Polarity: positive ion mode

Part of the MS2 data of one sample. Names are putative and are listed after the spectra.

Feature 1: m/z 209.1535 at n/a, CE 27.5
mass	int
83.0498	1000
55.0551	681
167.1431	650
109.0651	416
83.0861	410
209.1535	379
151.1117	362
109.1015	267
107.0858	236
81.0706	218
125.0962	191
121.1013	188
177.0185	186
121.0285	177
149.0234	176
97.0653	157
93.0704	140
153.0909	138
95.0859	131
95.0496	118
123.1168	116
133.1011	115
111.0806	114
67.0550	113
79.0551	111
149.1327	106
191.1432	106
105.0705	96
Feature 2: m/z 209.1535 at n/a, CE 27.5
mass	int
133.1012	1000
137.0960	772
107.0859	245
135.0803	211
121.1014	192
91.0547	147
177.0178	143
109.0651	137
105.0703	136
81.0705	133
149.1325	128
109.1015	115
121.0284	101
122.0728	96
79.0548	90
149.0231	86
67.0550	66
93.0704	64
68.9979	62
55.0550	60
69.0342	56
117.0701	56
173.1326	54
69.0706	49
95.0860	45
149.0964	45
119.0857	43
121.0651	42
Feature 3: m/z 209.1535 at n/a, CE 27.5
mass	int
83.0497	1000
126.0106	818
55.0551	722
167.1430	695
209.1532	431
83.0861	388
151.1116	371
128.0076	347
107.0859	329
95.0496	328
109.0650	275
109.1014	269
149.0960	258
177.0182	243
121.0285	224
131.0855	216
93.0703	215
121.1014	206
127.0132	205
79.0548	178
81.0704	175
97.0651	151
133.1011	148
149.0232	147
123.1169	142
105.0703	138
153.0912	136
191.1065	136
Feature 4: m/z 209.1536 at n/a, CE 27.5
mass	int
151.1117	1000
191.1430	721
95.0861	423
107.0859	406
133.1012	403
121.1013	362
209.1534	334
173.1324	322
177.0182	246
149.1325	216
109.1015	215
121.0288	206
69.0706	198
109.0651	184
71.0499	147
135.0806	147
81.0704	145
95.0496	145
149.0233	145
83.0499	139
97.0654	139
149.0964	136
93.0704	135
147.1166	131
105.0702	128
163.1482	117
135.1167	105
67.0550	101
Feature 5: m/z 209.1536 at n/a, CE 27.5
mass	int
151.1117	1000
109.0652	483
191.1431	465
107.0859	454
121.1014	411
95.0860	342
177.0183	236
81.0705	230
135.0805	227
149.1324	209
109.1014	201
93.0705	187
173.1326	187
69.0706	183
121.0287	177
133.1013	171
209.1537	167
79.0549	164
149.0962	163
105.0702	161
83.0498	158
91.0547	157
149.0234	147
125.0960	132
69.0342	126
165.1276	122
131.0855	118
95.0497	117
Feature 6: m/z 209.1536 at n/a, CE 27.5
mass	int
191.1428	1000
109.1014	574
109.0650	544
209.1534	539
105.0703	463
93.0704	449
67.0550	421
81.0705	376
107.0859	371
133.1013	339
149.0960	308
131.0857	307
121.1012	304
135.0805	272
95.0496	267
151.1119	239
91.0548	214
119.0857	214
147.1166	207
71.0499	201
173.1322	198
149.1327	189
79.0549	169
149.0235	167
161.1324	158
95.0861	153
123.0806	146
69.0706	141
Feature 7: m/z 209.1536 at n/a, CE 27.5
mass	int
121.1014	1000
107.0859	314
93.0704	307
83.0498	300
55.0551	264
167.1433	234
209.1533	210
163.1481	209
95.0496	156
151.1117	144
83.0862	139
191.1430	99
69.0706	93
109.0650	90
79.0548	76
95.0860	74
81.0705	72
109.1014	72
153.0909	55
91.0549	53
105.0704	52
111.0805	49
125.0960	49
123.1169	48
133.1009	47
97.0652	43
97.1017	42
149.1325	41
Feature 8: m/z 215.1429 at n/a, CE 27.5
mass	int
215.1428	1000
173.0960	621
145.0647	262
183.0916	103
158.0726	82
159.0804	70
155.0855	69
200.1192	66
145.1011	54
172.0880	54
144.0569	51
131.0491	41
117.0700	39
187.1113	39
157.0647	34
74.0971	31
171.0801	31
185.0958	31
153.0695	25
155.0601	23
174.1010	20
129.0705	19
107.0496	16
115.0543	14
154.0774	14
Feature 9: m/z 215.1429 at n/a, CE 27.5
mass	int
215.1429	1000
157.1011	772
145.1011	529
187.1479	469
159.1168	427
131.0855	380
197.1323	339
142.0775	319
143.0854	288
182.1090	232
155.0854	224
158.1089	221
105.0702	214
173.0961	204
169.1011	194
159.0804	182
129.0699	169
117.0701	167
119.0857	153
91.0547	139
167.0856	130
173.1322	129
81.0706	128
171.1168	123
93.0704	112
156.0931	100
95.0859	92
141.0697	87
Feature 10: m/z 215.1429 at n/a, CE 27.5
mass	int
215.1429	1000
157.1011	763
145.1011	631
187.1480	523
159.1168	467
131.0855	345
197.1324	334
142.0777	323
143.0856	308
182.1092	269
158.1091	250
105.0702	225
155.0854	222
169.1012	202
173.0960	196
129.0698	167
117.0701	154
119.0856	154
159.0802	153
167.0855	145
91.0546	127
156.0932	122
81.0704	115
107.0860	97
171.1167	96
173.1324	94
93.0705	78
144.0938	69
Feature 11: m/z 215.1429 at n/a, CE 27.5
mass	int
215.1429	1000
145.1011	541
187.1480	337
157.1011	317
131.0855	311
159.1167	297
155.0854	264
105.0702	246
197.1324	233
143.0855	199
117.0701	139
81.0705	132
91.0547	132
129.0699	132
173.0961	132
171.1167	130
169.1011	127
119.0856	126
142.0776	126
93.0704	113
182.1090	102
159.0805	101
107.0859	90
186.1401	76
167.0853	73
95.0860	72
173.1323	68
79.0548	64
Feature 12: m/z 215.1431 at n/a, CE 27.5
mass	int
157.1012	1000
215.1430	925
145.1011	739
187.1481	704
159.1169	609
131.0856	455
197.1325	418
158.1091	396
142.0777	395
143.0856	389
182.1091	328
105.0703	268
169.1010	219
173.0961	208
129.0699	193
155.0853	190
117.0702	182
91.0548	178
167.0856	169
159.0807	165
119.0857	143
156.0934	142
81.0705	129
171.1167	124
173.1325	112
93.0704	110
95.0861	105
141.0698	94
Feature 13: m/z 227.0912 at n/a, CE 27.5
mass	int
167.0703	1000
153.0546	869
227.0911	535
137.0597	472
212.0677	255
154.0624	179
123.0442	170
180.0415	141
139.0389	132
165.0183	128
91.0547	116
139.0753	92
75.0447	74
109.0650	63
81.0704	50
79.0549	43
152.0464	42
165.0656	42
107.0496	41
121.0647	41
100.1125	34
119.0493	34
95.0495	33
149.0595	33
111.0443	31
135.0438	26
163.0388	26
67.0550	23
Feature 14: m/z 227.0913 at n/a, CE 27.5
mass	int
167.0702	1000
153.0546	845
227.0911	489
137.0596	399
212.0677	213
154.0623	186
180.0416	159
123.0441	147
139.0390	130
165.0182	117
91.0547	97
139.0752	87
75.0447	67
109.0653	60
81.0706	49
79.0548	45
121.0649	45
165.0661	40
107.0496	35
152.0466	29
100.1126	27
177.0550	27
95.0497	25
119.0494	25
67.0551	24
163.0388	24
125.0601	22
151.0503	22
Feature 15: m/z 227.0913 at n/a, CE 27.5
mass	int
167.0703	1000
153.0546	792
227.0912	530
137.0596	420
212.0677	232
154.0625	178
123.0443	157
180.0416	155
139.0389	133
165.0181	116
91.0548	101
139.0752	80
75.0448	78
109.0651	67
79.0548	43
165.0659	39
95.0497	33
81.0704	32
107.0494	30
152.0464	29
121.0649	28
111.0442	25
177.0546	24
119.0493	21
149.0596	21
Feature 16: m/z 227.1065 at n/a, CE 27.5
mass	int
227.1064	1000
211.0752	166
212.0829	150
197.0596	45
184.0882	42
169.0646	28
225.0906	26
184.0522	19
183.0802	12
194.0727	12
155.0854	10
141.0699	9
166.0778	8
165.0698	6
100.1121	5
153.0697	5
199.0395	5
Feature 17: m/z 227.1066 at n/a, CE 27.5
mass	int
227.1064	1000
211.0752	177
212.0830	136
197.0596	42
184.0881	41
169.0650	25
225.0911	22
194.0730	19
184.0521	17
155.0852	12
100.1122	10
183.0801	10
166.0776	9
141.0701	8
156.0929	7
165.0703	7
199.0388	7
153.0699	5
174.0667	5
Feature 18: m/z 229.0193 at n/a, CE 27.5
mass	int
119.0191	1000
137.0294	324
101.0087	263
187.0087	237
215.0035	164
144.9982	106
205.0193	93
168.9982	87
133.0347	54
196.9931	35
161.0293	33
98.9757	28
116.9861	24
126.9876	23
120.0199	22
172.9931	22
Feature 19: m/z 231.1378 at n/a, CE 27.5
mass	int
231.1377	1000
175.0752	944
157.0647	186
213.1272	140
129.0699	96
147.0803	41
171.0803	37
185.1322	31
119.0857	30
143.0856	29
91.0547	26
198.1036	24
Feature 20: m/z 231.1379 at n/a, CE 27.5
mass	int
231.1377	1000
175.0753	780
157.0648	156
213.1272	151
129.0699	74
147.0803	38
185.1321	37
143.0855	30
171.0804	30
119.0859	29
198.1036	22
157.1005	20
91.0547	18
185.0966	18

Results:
1 (209.1535): Ion formula C13H21O2+; adduct and structure open.
Assigned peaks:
55.0551: C4H7+
67.0550: C5H7+
79.0551: C6H7+
81.0706: C6H9+
83.0498: C5H7O+
83.0861: C6H11+
93.0704: C7H9+
95.0496: C6H7O+
95.0859: C7H11+
97.0653: C6H9O+
105.0705: C8H9+
107.0858: C8H11+
109.0651: C7H9O+
109.1015: C8H13+
111.0806: C7H11O+ loss of C6H10O
121.1013: C9H13+ loss of C4H8O2
123.1168: C9H15+ loss of C4H6O2
125.0962: C8H13O+ loss of C5H8O
133.1011: C10H13+ loss of C3H8O2
149.1327: C11H17+ loss of C2H4O2
151.1117: C10H15O+ loss of C3H6O
153.0909: C9H13O2+ loss of C4H8
167.1431: C11H19O+ loss of C2H2O
191.1432: C13H19O+ loss of H2O
209.1535: C13H21O2+ (precursor)
2 (209.1535): Ion formula C13H21O2+; adduct and structure open.
Assigned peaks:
55.0550: C4H7+
67.0550: C5H7+
68.9979: C3HO2+
69.0342: C4H5O+
69.0706: C5H9+
79.0548: C6H7+
81.0705: C6H9+
91.0547: C7H7+
93.0704: C7H9+
95.0860: C7H11+
105.0703: C8H9+
107.0859: C8H11+
109.0651: C7H9O+
109.1015: C8H13+
119.0857: C9H11+ loss of C4H10O2
121.0651: C8H9O+ loss of C5H12O
121.1014: C9H13+ loss of C4H8O2
133.1012: C10H13+ loss of C3H8O2
135.0803: C9H11O+ loss of C4H10O
137.0960: C9H13O+ loss of C4H8O
149.0964: C10H13O+ loss of C3H8O
149.1325: C11H17+ loss of C2H4O2
173.1326: C13H17+ loss of 2 H2O
3 (209.1535): Ion formula C13H21O2+; adduct and structure open.
Assigned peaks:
55.0551: C4H7+
79.0548: C6H7+
81.0704: C6H9+
83.0497: C5H7O+
83.0861: C6H11+
93.0703: C7H9+
95.0496: C6H7O+
97.0651: C6H9O+
105.0703: C8H9+
107.0859: C8H11+
109.0650: C7H9O+
109.1014: C8H13+
121.1014: C9H13+ loss of C4H8O2
123.1169: C9H15+ loss of C4H6O2
131.0855: C10H11+ loss of C3H10O2
133.1011: C10H13+ loss of C3H8O2
149.0960: C10H13O+ loss of C3H8O
151.1116: C10H15O+ loss of C3H6O
153.0912: C9H13O2+ loss of C4H8
167.1430: C11H19O+ loss of C2H2O
209.1532: C13H21O2+ (precursor)
4 (209.1536): Ion formula C13H21O2+; adduct and structure open.
Assigned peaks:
67.0550: C5H7+
69.0706: C5H9+
71.0499: C4H7O+
81.0704: C6H9+
83.0499: C5H7O+
93.0704: C7H9+
95.0496: C6H7O+
95.0861: C7H11+
97.0654: C6H9O+
105.0702: C8H9+
107.0859: C8H11+
109.0651: C7H9O+
109.1015: C8H13+
121.1013: C9H13+ loss of C4H8O2
133.1012: C10H13+ loss of C3H8O2
135.0806: C9H11O+ loss of C4H10O
135.1167: C10H15+ loss of C3H6O2
147.1166: C11H15+ loss of C2H6O2
149.0964: C10H13O+ loss of C3H8O
149.1325: C11H17+ loss of C2H4O2
151.1117: C10H15O+ loss of C3H6O
163.1482: C12H19+ loss of CH2O2
173.1324: C13H17+ loss of 2 H2O
191.1430: C13H19O+ loss of H2O
209.1534: C13H21O2+ (precursor)
5 (209.1536): Ion formula C13H21O2+; adduct and structure open.
Assigned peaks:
69.0342: C4H5O+
69.0706: C5H9+
79.0549: C6H7+
81.0705: C6H9+
83.0498: C5H7O+
91.0547: C7H7+
93.0705: C7H9+
95.0497: C6H7O+
95.0860: C7H11+
105.0702: C8H9+
107.0859: C8H11+
109.0652: C7H9O+
109.1014: C8H13+
121.1014: C9H13+ loss of C4H8O2
125.0960: C8H13O+ loss of C5H8O
131.0855: C10H11+ loss of C3H10O2
133.1013: C10H13+ loss of C3H8O2
135.0805: C9H11O+ loss of C4H10O
149.0962: C10H13O+ loss of C3H8O
149.1324: C11H17+ loss of C2H4O2
151.1117: C10H15O+ loss of C3H6O
165.1276: C11H17O+ loss of C2H4O
173.1326: C13H17+ loss of 2 H2O
191.1431: C13H19O+ loss of H2O
209.1537: C13H21O2+ (precursor)
6 (209.1536): Ion formula C13H21O2+; adduct and structure open.
Assigned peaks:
67.0550: C5H7+
69.0706: C5H9+
71.0499: C4H7O+
79.0549: C6H7+
81.0705: C6H9+
91.0548: C7H7+
93.0704: C7H9+
95.0496: C6H7O+
95.0861: C7H11+
105.0703: C8H9+
107.0859: C8H11+
109.0650: C7H9O+
109.1014: C8H13+
119.0857: C9H11+ loss of C4H10O2
121.1012: C9H13+ loss of C4H8O2
123.0806: C8H11O+ loss of C5H10O
131.0857: C10H11+ loss of C3H10O2
133.1013: C10H13+ loss of C3H8O2
135.0805: C9H11O+ loss of C4H10O
147.1166: C11H15+ loss of C2H6O2
149.0960: C10H13O+ loss of C3H8O
149.1327: C11H17+ loss of C2H4O2
151.1119: C10H15O+ loss of C3H6O
161.1324: C12H17+ loss of CH4O2
173.1322: C13H17+ loss of 2 H2O
191.1428: C13H19O+ loss of H2O
209.1534: C13H21O2+ (precursor)
7 (209.1536): Ion formula C13H21O2+; adduct and structure open.
Assigned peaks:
55.0551: C4H7+
69.0706: C5H9+
79.0548: C6H7+
81.0705: C6H9+
83.0498: C5H7O+
83.0862: C6H11+
91.0549: C7H7+
93.0704: C7H9+
95.0496: C6H7O+
95.0860: C7H11+
97.0652: C6H9O+
97.1017: C7H13+
105.0704: C8H9+
107.0859: C8H11+
109.0650: C7H9O+
109.1014: C8H13+
111.0805: C7H11O+ loss of C6H10O
121.1014: C9H13+ loss of C4H8O2
123.1169: C9H15+ loss of C4H6O2
125.0960: C8H13O+ loss of C5H8O
133.1009: C10H13+ loss of C3H8O2
149.1325: C11H17+ loss of C2H4O2
151.1117: C10H15O+ loss of C3H6O
153.0909: C9H13O2+ loss of C4H8
163.1481: C12H19+ loss of CH2O2
167.1433: C11H19O+ loss of C2H2O
191.1430: C13H19O+ loss of H2O
209.1533: C13H21O2+ (precursor)
8 (215.1429): Ion formula C15H19O+; adduct and structure open.
Assigned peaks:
117.0700: C9H9+ loss of C6H10O
131.0491: C9H7O+ loss of C6H12
145.0647: C10H9O+ loss of C5H10
145.1011: C11H13+ loss of C4H6O
153.0695: C12H9+ loss of C3H10O
155.0855: C12H11+ loss of C3H8O
157.0647: C11H9O+ loss of C4H10
158.0726: C11H10O+•
159.0804: C11H11O+ loss of C4H8
171.0801: C12H11O+ loss of C3H8
173.0960: C12H13O+ loss of C3H6
187.1113: C13H15O+ loss of C2H4
200.1192: C14H16O+•
215.1428: C15H19O+ (precursor)
9 (215.1429): Ion formula C15H19O+; adduct and structure open. Likely class: Prenol lipids.
Assigned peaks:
81.0706: C6H9+
91.0547: C7H7+
93.0704: C7H9+
95.0859: C7H11+
105.0702: C8H9+
117.0701: C9H9+ loss of C6H10O
119.0857: C9H11+ loss of C6H8O
129.0699: C10H9+ loss of C5H10O
131.0855: C10H11+ loss of C5H8O
141.0697: C11H9+ loss of C4H10O
142.0775: C11H10+•
143.0854: C11H11+ loss of C4H8O
145.1011: C11H13+ loss of C4H6O
155.0854: C12H11+ loss of C3H8O
156.0931: C12H12+•
157.1011: C12H13+ loss of C3H6O
158.1089: C12H14+•
159.0804: C11H11O+ loss of C4H8
159.1168: C12H15+ loss of C3H4O
167.0856: C13H11+ loss of C2H8O
169.1011: C13H13+ loss of C2H6O
171.1168: C13H15+ loss of C2H4O
173.0961: C12H13O+ loss of C3H6
173.1322: C13H17+ loss of C2H2O
182.1090: C14H14+•
187.1479: C14H19+ loss of CO
197.1323: C15H17+ loss of H2O
215.1429: C15H19O+ (precursor)
10 (215.1429): Ion formula C15H19O+; adduct and structure open. Likely class: Prenol lipids.
Assigned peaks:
81.0704: C6H9+
91.0546: C7H7+
93.0705: C7H9+
105.0702: C8H9+
107.0860: C8H11+
117.0701: C9H9+ loss of C6H10O
119.0856: C9H11+ loss of C6H8O
129.0698: C10H9+ loss of C5H10O
131.0855: C10H11+ loss of C5H8O
142.0777: C11H10+•
143.0856: C11H11+ loss of C4H8O
145.1011: C11H13+ loss of C4H6O
155.0854: C12H11+ loss of C3H8O
156.0932: C12H12+•
157.1011: C12H13+ loss of C3H6O
158.1091: C12H14+•
159.0802: C11H11O+ loss of C4H8
159.1168: C12H15+ loss of C3H4O
167.0855: C13H11+ loss of C2H8O
169.1012: C13H13+ loss of C2H6O
171.1167: C13H15+ loss of C2H4O
173.0960: C12H13O+ loss of C3H6
173.1324: C13H17+ loss of C2H2O
182.1092: C14H14+•
187.1480: C14H19+ loss of CO
197.1324: C15H17+ loss of H2O
215.1429: C15H19O+ (precursor)
11 (215.1429): Ion formula C15H19O+; adduct and structure open.
Assigned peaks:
79.0548: C6H7+
81.0705: C6H9+
91.0547: C7H7+
93.0704: C7H9+
95.0860: C7H11+
105.0702: C8H9+
107.0859: C8H11+
117.0701: C9H9+ loss of C6H10O
119.0856: C9H11+ loss of C6H8O
129.0699: C10H9+ loss of C5H10O
131.0855: C10H11+ loss of C5H8O
142.0776: C11H10+•
143.0855: C11H11+ loss of C4H8O
145.1011: C11H13+ loss of C4H6O
155.0854: C12H11+ loss of C3H8O
157.1011: C12H13+ loss of C3H6O
159.0805: C11H11O+ loss of C4H8
159.1167: C12H15+ loss of C3H4O
167.0853: C13H11+ loss of C2H8O
169.1011: C13H13+ loss of C2H6O
171.1167: C13H15+ loss of C2H4O
173.0961: C12H13O+ loss of C3H6
173.1323: C13H17+ loss of C2H2O
182.1090: C14H14+•
186.1401: C14H18+•
187.1480: C14H19+ loss of CO
197.1324: C15H17+ loss of H2O
215.1429: C15H19O+ (precursor)
12 (215.1431): Ion formula C15H19O+; adduct and structure open. Likely class: Prenol lipids.
Assigned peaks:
81.0705: C6H9+
91.0548: C7H7+
93.0704: C7H9+
95.0861: C7H11+
105.0703: C8H9+
117.0702: C9H9+ loss of C6H10O
119.0857: C9H11+ loss of C6H8O
129.0699: C10H9+ loss of C5H10O
131.0856: C10H11+ loss of C5H8O
141.0698: C11H9+ loss of C4H10O
142.0777: C11H10+•
143.0856: C11H11+ loss of C4H8O
145.1011: C11H13+ loss of C4H6O
155.0853: C12H11+ loss of C3H8O
156.0934: C12H12+•
157.1012: C12H13+ loss of C3H6O
158.1091: C12H14+•
159.0807: C11H11O+ loss of C4H8
159.1169: C12H15+ loss of C3H4O
167.0856: C13H11+ loss of C2H8O
169.1010: C13H13+ loss of C2H6O
171.1167: C13H15+ loss of C2H4O
173.0961: C12H13O+ loss of C3H6
173.1325: C13H17+ loss of C2H2O
182.1091: C14H14+•
187.1481: C14H19+ loss of CO
197.1325: C15H17+ loss of H2O
215.1430: C15H19O+ (precursor)
13 (227.0912): Ion C11H15O5+, likely [M+H]+ of C11H14O5; structure open.
Assigned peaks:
75.0447: C3H7O2+
79.0549: C6H7+
81.0704: C6H9+
91.0547: C7H7+
107.0496: C7H7O+
109.0650: C7H9O+
121.0647: C8H9O+
123.0442: C7H7O2+
137.0597: C8H9O2+ loss of C3H6O3
139.0389: C7H7O3+ loss of C4H8O2
139.0753: C8H11O2+ loss of C3H4O3
153.0546: C8H9O3+ loss of C3H6O2
154.0624: C8H10O3+•
165.0183: C8H5O4+ loss of C3H10O
167.0703: C9H11O3+ loss of C2H4O2
180.0415: C9H8O4+•
212.0677: C10H12O5+•
227.0911: C11H15O5+ (precursor)
14 (227.0913): Ion C11H15O5+, likely [M+H]+ of C11H14O5; structure open.
Assigned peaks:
75.0447: C3H7O2+
79.0548: C6H7+
81.0706: C6H9+
91.0547: C7H7+
109.0653: C7H9O+
121.0649: C8H9O+
123.0441: C7H7O2+
137.0596: C8H9O2+ loss of C3H6O3
139.0390: C7H7O3+ loss of C4H8O2
139.0752: C8H11O2+ loss of C3H4O3
153.0546: C8H9O3+ loss of C3H6O2
154.0623: C8H10O3+•
165.0182: C8H5O4+ loss of C3H10O
167.0702: C9H11O3+ loss of C2H4O2
180.0416: C9H8O4+•
212.0677: C10H12O5+•
227.0911: C11H15O5+ (precursor)
15 (227.0913): Ion C11H15O5+, likely [M+H]+ of C11H14O5; structure open.
Assigned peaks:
75.0448: C3H7O2+
79.0548: C6H7+
91.0548: C7H7+
109.0651: C7H9O+
123.0443: C7H7O2+
137.0596: C8H9O2+ loss of C3H6O3
139.0389: C7H7O3+ loss of C4H8O2
139.0752: C8H11O2+ loss of C3H4O3
153.0546: C8H9O3+ loss of C3H6O2
154.0625: C8H10O3+•
165.0181: C8H5O4+ loss of C3H10O
167.0703: C9H11O3+ loss of C2H4O2
180.0416: C9H8O4+•
212.0677: C10H12O5+•
227.0912: C11H15O5+ (precursor)
16 (227.1065): Ion formula C15H15O2+; adduct and structure open.
Assigned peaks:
141.0699: C11H9+ loss of C4H6O2
155.0854: C12H11+ loss of C3H4O2
169.0646: C12H9O+ loss of C3H6O
183.0802: C13H11O+ loss of C2H4O
184.0522: C12H8O2+•
184.0882: C13H12O+•
197.0596: C13H9O2+ loss of C2H6
211.0752: C14H11O2+ loss of CH4
212.0829: C14H12O2+•
227.1064: C15H15O2+ (precursor)
17 (227.1066): Ion formula C15H15O2+; adduct and structure open.
Assigned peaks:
141.0701: C11H9+ loss of C4H6O2
155.0852: C12H11+ loss of C3H4O2
169.0650: C12H9O+ loss of C3H6O
183.0801: C13H11O+ loss of C2H4O
184.0881: C13H12O+•
194.0730: C14H10O+•
197.0596: C13H9O2+ loss of C2H6
211.0752: C14H11O2+ loss of CH4
212.0830: C14H12O2+•
227.1064: C15H15O2+ (precursor)
18 (229.0193): Unassigned.
19 (231.1378): Ion formula C15H19O2+; adduct and structure open.
Assigned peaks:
129.0699: C10H9+
147.0803: C10H11O+ loss of C5H8O
157.0647: C11H9O+ loss of C4H10O
175.0752: C11H11O2+ loss of C4H8
213.1272: C15H17O+ loss of H2O
231.1377: C15H19O2+ (precursor)
20 (231.1379): Ion formula C15H19O2+; adduct and structure open.
Assigned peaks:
129.0699: C10H9+
147.0803: C10H11O+ loss of C5H8O
157.0648: C11H9O+ loss of C4H10O
175.0753: C11H11O2+ loss of C4H8
185.1321: C14H17+ loss of CH2O2
213.1272: C15H17O+ loss of H2O
231.1377: C15H19O2+ (precursor)
